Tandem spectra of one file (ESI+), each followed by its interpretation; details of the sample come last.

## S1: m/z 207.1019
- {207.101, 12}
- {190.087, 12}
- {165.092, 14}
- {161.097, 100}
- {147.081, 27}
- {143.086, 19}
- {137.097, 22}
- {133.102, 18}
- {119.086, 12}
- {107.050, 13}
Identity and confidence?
Ion formula C12H15O3+; adduct and structure open. Eluted at 12.1 min.
Peak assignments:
m/z 207.101 precursor
m/z 165.092 C10H13O2+ loss of C2H2O
m/z 161.097 C11H13O+ loss of CH2O2
m/z 147.081 C10H11O+ loss of C2H4O2
m/z 143.086 C11H11+ loss of CH2O2 + H2O
m/z 137.097 C9H13O+ loss of C3H2O2
m/z 133.102 C10H13+ loss of C2H2O3
m/z 119.086 C9H11+ loss of C3H4O3
m/z 107.050 C7H7O+ loss of C5H8O2

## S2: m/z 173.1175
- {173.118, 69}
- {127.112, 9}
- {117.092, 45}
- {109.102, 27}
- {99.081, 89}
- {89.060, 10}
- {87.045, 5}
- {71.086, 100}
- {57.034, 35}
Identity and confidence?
Ion formula C9H17O3+; adduct and structure open. Eluted at 12.1 min.
Peak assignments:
m/z 173.118 precursor
m/z 127.112 C8H15O+ loss of CH2O2
m/z 117.092 C6H13O2+ loss of C3H4O
m/z 109.102 C8H13+ loss of CH2O2 + H2O
m/z 99.081 C6H11O+ loss of C3H6O2
m/z 89.060 C4H9O2+ loss of C5H8O
m/z 87.045 C4H7O2+ loss of C5H10O
m/z 71.086 C5H11+ loss of C4H6O3
m/z 57.034 C3H5O+ loss of C6H12O2

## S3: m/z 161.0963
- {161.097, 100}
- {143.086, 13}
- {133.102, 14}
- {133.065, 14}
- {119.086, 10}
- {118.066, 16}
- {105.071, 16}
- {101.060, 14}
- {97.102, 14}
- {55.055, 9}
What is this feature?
Ion formula C11H13O+; adduct and structure open. Possibly an in-source product of S1. Eluted at 12.1 min.
Peak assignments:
m/z 161.097 precursor
m/z 143.086 C11H11+ loss of H2O
m/z 133.102 C10H13+ loss of CO
m/z 133.065 C9H9O+ loss of C2H4
m/z 119.086 C9H11+ loss of C2H2O
m/z 105.071 C8H9+ loss of C3H4O
m/z 55.055 C4H7+ loss of C7H6O

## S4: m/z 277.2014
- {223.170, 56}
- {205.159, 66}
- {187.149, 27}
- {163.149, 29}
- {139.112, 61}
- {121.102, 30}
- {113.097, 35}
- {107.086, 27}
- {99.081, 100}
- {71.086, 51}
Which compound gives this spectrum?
Likely formula C14H28O5 ([M+H]+, ion C14H29O5+). Eluted at 12.1 min.
Peak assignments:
m/z 223.170 C14H23O2+ loss of 3 H2O
m/z 205.159 C14H21O+ loss of H8O4
m/z 187.149 C14H19+ loss of H10O5
m/z 163.149 C12H19+ loss of C2H10O5
m/z 139.112 C9H15O+ loss of C5H14O4
m/z 121.102 C9H13+ loss of C5H16O5
m/z 113.097 C7H13O+ loss of C7H16O4
m/z 107.086 C8H11+ loss of C6H18O5
m/z 99.081 C6H11O+ loss of C8H18O4
m/z 71.086 C5H11+

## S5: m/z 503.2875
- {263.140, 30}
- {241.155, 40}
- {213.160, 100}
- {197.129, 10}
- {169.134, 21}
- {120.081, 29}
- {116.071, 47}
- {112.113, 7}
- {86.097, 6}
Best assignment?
Ion formula C26H39N4O6+; adduct and structure open. Eluted at 12.1 min.
Peak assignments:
m/z 263.140 C14H19N2O3+
m/z 241.155 C12H21N2O3+
m/z 213.160 C11H21N2O2+
m/z 197.129 C10H17N2O2+
m/z 169.134 C9H17N2O+
m/z 120.081 C8H10N+
m/z 116.071 C5H10NO2+
m/z 112.113 C7H14N+
m/z 86.097 C5H12N+

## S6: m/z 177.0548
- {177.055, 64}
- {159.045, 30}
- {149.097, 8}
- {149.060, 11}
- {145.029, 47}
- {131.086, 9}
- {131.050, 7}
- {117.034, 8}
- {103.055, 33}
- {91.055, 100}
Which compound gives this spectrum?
Ion formula C10H9O3+; adduct and structure open. Eluted at 12.2 min.
Peak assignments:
m/z 177.055 precursor
m/z 159.045 C10H7O2+ loss of H2O
m/z 149.060 C9H9O2+ loss of CO
m/z 145.029 C9H5O2+ loss of CH4O
m/z 131.050 C9H7O+ loss of CH2O2
m/z 117.034 C8H5O+ loss of C2H4O2
m/z 103.055 C8H7+ loss of C2H2O3
m/z 91.055 C7H7+ loss of C3H2O3

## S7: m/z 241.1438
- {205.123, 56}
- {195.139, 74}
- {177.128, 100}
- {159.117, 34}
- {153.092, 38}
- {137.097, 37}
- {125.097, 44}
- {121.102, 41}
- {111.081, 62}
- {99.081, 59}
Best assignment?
Likely formula C13H20O4 ([M+H]+, ion C13H21O4+). Eluted at 12.2 min.
Peak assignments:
m/z 205.123 C13H17O2+ loss of 2 H2O
m/z 195.139 C12H19O2+ loss of CH2O2
m/z 177.128 C12H17O+ loss of CH2O2 + H2O
m/z 159.117 C12H15+ loss of CH6O4
m/z 153.092 C9H13O2+ loss of C4H8O2
m/z 137.097 C9H13O+ loss of C4H8O3
m/z 125.097 C8H13O+ loss of C5H8O3
m/z 121.102 C9H13+ loss of C4H8O4
m/z 111.081 C7H11O+ loss of C6H10O3
m/z 99.081 C6H11O+ loss of C7H10O3

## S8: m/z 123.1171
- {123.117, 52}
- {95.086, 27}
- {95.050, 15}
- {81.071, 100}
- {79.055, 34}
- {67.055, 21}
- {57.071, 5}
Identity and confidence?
Ion formula C9H15+; adduct and structure open. Eluted at 12.2 min.
Peak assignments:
m/z 123.117 precursor
m/z 95.086 C7H11+ loss of C2H4
m/z 81.071 C6H9+ loss of C3H6
m/z 79.055 C6H7+ loss of C3H8
m/z 67.055 C5H7+ loss of C4H8
m/z 57.071 C4H9+ loss of C5H6

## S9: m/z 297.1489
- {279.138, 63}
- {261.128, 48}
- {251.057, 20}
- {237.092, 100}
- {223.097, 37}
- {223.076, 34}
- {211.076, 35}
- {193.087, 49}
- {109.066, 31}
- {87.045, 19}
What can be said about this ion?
Formula only (level 4): ion C19H21O3+; adduct uncertain. Eluted at 12.2 min.
Peak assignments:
m/z 261.128 C19H17O+ loss of 2 H2O
m/z 237.092 C16H13O2+ loss of C3H8O
m/z 223.076 C15H11O2+ loss of C4H10O
m/z 211.076 C14H11O2+ loss of C5H10O
m/z 193.087 C11H13O3+ loss of C8H8
m/z 109.066 C7H9O+ loss of C12H12O2
m/z 87.045 C4H7O2+

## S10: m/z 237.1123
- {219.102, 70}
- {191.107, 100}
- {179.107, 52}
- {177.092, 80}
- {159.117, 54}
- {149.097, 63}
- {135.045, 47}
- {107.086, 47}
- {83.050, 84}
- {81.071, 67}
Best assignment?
Ion formula C13H17O4+; adduct and structure open. Eluted at 12.2 min.
Peak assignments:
m/z 219.102 C13H15O3+ loss of H2O
m/z 191.107 C12H15O2+ loss of CH2O2
m/z 179.107 C11H15O2+ loss of C2H2O2
m/z 177.092 C11H13O2+ loss of C2H4O2
m/z 159.117 C12H15+ loss of CH2O4
m/z 149.097 C10H13O+ loss of C3H4O3
m/z 135.045 C8H7O2+ loss of C5H10O2
m/z 107.086 C8H11+ loss of C5H6O4
m/z 83.050 C5H7O+ loss of C8H10O3
m/z 81.071 C6H9+ loss of C7H8O4

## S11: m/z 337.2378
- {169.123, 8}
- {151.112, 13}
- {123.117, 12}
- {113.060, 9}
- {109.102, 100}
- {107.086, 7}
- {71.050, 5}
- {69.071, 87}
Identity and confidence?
Ion formula C20H33O4+; adduct and structure open. Eluted at 12.2 min.
Candidates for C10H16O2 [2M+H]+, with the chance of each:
0.30 Geranic acid, CC(C)=CCCC(C)=CC(=O)O
0.70 none of these
Peak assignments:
m/z 169.123 C10H17O2+ loss of C10H16O2
m/z 151.112 C10H15O+ loss of C10H18O3
m/z 123.117 C9H15+
m/z 113.060 C6H9O2+
m/z 109.102 C8H13+
m/z 107.086 C8H11+
m/z 71.050 C4H7O+
m/z 69.071 C5H9+

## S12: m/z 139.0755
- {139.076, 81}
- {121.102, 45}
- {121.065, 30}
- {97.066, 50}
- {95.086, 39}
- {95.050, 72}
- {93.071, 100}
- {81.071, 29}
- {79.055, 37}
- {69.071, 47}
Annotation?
Ion formula C8H11O2+; adduct and structure open. Eluted at 12.2 min.
Peak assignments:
m/z 139.076 precursor
m/z 121.065 C8H9O+ loss of H2O
m/z 97.066 C6H9O+ loss of C2H2O
m/z 95.086 C7H11+ loss of CO2
m/z 95.050 C6H7O+ loss of C2H4O
m/z 93.071 C7H9+ loss of CH2O2
m/z 81.071 C6H9+ loss of C2H2O2
m/z 79.055 C6H7+ loss of C2H4O2
m/z 69.071 C5H9+ loss of C3H2O2

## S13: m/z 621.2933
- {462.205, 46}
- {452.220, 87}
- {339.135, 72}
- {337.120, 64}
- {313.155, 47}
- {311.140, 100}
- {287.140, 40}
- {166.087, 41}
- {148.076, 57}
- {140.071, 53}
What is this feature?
Likely formula C33H40N4O8 ([M+H]+, ion C33H41N4O8+). Class: Tetrapyrroles and derivatives. Eluted at 12.2 min.
Peak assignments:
m/z 462.205 C26H28N3O5+ loss of C7H13NO3
m/z 452.220 C25H30N3O5+ loss of C8H11NO3
m/z 339.135 C19H19N2O4+
m/z 337.120 C19H17N2O4+
m/z 313.155 C18H21N2O3+
m/z 311.140 C18H19N2O3+
m/z 287.140 C16H19N2O3+
m/z 166.087 C9H12NO2+
m/z 148.076 C9H10NO+
m/z 140.071 C7H10NO2+

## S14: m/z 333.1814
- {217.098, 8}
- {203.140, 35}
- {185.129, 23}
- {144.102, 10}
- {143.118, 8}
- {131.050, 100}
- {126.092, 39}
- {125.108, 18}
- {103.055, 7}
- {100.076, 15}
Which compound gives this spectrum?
Likely formula C18H24N2O4 ([M+H]+, ion C18H25N2O4+). Class: Cinnamic acids and derivatives. Eluted at 12.2 min.
Peak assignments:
m/z 217.098 C12H13N2O2+ loss of C6H12O2
m/z 203.140 C9H19N2O3+ loss of C9H6O
m/z 185.129 C9H17N2O2+ loss of C9H8O2
m/z 144.102 C7H14NO2+ loss of C11H11NO2
m/z 143.118 C7H15N2O+ loss of C11H10O3
m/z 131.050 C9H7O+
m/z 126.092 C7H12NO+
m/z 125.108 C7H13N2+
m/z 103.055 C8H7+
m/z 100.076 C5H10NO+

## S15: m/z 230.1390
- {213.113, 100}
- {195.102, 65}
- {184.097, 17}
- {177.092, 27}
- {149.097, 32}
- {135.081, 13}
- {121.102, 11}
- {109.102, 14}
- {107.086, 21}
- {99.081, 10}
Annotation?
Ion formula C11H20NO4+; adduct and structure open. Eluted at 12.2 min.
Peak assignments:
m/z 213.113 C11H17O4+ loss of NH3
m/z 195.102 C11H15O3+ loss of H2O + NH3
m/z 184.097 C9H14NO3+ loss of C2H6O
m/z 177.092 C11H13O2+ loss of 2 H2O + NH3
m/z 149.097 C10H13O+ loss of CH7NO3
m/z 135.081 C9H11O+ loss of C2H9NO3
m/z 121.102 C9H13+ loss of C2H7NO4
m/z 109.102 C8H13+ loss of C3H7NO4
m/z 107.086 C8H11+ loss of C3H9NO4
m/z 99.081 C6H11O+ loss of C5H9NO3

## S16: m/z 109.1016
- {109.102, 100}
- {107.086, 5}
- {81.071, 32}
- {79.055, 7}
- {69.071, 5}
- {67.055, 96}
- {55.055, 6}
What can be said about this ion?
Ion formula C8H13+; adduct and structure open. Eluted at 12.2 min.
Peak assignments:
m/z 109.102 precursor
m/z 81.071 C6H9+ loss of C2H4
m/z 79.055 C6H7+ loss of C2H6
m/z 69.071 C5H9+ loss of C3H4
m/z 67.055 C5H7+ loss of C3H6
m/z 55.055 C4H7+ loss of C4H6

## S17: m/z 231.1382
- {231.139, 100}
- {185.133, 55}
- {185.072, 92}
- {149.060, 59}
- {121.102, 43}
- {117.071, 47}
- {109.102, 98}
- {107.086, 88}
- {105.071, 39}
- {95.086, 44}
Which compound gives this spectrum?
Ion formula C15H19O2+; adduct and structure open. Eluted at 12.2 min.
Peak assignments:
m/z 231.139 precursor
m/z 185.133 C14H17+ loss of CH2O2
m/z 149.060 C9H9O2+ loss of C6H10
m/z 121.102 C9H13+ loss of C6H6O2
m/z 117.071 C9H9+ loss of C6H10O2
m/z 109.102 C8H13+ loss of C7H6O2
m/z 107.086 C8H11+ loss of C7H8O2
m/z 105.071 C8H9+ loss of C7H10O2
m/z 95.086 C7H11+ loss of C8H8O2

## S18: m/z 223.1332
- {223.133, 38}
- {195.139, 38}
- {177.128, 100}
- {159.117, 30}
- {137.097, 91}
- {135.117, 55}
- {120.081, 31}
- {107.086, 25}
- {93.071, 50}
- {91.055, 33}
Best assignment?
Formula only (level 4): ion C13H19O3+; adduct uncertain. Eluted at 12.2 min.
Peak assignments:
m/z 223.133 precursor
m/z 195.139 C12H19O2+ loss of CO
m/z 177.128 C12H17O+ loss of CH2O2
m/z 159.117 C12H15+ loss of CH2O2 + H2O
m/z 137.097 C9H13O+ loss of C4H6O2
m/z 135.117 C10H15+ loss of C3H4O3
m/z 107.086 C8H11+ loss of C5H8O3
m/z 93.071 C7H9+ loss of C6H10O3
m/z 91.055 C7H7+ loss of C6H12O3

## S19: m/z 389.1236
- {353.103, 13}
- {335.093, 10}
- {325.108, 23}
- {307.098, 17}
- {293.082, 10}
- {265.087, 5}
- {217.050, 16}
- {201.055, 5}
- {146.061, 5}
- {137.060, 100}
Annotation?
Ion formula C20H21O8+; adduct and structure open. Eluted at 12.2 min.
Peak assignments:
m/z 353.103 C20H17O6+ loss of 2 H2O
m/z 335.093 C20H15O5+ loss of 3 H2O
m/z 325.108 C19H17O5+ loss of CH2O2 + H2O
m/z 307.098 C19H15O4+ loss of CH6O4
m/z 293.082 C18H13O4+ loss of C2H8O4
m/z 265.087 C17H13O3+ loss of C3H8O5
m/z 217.050 C12H9O4+ loss of C8H12O4
m/z 201.055 C12H9O3+ loss of C8H12O5
m/z 137.060 C8H9O2+

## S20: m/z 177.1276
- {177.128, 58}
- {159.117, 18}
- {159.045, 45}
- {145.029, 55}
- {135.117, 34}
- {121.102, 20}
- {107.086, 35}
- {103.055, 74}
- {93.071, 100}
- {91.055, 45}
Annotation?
Ion formula C12H17O+; adduct and structure open. Co-elutes with S18, which gives this ion as a fragment: possibly formed in the source. Eluted at 12.2 min.
Peak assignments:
m/z 177.128 precursor
m/z 159.117 C12H15+ loss of H2O
m/z 135.117 C10H15+ loss of C2H2O
m/z 121.102 C9H13+ loss of C3H4O
m/z 107.086 C8H11+ loss of C4H6O
m/z 103.055 C8H7+ loss of C4H10O
m/z 93.071 C7H9+ loss of C5H8O
m/z 91.055 C7H7+ loss of C5H10O

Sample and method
Organism: Mus musculus
MS platform: Q-Exactive
Study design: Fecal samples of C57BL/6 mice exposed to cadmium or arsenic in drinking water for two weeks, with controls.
Medium: drinking water
Strain: C57BL/6
Method: nanoLC Q-Exactive positive DDA
Material: feces
Time: 2 weeks exposure
Title: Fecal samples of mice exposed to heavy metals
